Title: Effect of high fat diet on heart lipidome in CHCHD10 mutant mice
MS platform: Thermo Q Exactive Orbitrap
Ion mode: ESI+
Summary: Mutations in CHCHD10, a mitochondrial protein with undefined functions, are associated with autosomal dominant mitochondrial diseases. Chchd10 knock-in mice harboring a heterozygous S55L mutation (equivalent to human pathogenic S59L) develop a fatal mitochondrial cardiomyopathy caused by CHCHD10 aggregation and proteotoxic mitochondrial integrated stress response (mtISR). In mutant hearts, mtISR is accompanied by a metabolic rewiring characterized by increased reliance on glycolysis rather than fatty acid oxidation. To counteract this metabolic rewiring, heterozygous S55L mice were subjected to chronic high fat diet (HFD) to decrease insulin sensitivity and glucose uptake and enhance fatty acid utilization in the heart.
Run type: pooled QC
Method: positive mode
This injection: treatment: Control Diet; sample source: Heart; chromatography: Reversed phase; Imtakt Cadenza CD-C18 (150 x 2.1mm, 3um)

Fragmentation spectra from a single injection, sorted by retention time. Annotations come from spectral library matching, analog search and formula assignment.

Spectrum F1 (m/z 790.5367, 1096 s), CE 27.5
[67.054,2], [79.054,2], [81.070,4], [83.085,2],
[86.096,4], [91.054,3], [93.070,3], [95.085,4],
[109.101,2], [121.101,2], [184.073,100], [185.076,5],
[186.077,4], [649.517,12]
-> Ion formula C45H77NO8P+; adduct and structure open. Likely class: Glycerophospholipids. (p = 1.00).
Peaks: m/z 86.096 C5H12N+

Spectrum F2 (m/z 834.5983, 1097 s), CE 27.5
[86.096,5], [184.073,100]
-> [M+H]+ of PC 40:6, C48H84NO8P. (p = 0.98).
Peaks: m/z 86.096 C5H12N+

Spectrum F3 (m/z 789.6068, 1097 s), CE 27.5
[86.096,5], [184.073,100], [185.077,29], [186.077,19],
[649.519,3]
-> No annotation.

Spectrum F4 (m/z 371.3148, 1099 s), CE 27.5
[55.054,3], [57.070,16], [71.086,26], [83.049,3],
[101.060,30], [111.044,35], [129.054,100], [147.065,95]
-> [M+H]+, C22H42O4, C(C)C(CCCC)COC(=O)CCCCC(=O)OCC(CC)CCCC, Di(2-ethylhexyl) adipate [level 2].
Peaks: m/z 147.065 C6H11O4+; m/z 129.054 C6H9O3+; m/z 111.044 C6H7O2+; m/z 101.060 C5H9O2+; m/z 71.086 C5H11+; m/z 57.070 C4H9+ (piece *CCCC); m/z 55.054 C4H7+

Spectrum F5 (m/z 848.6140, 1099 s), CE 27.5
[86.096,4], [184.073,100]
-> Ion formula C49H87NO8P+; adduct and structure open. Likely class: Glycerophospholipids. (p = 0.99).
Peaks: m/z 86.096 C5H12N+

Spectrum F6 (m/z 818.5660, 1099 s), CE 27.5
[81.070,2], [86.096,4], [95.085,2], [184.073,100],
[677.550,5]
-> [M+H]+ of PE 42:7, C47H80NO8P. (p = 0.92).
Peaks: m/z 677.550 C45H73O4+ loss of C2H8NO4P; m/z 86.096 C5H12N+

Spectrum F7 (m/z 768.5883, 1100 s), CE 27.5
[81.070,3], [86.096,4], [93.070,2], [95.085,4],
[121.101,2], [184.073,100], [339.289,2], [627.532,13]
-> [M+H]+ of PC O-36:4, C44H82NO7P (rule-based lipid annotation). Only the total of carbons and double bonds is known.
Peaks: m/z 627.532 C41H71O4+ loss of C3H12NO3P; m/z 95.085 C7H11+

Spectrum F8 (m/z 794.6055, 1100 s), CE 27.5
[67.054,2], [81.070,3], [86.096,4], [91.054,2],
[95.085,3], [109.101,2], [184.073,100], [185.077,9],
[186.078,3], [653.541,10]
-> C46H85NO7P+; most likely C46H84NO7P as [M+H]+. No structure assigned. Likely class: Glycerophospholipids. (p = 0.93).
Peaks: m/z 86.096 C5H12N+
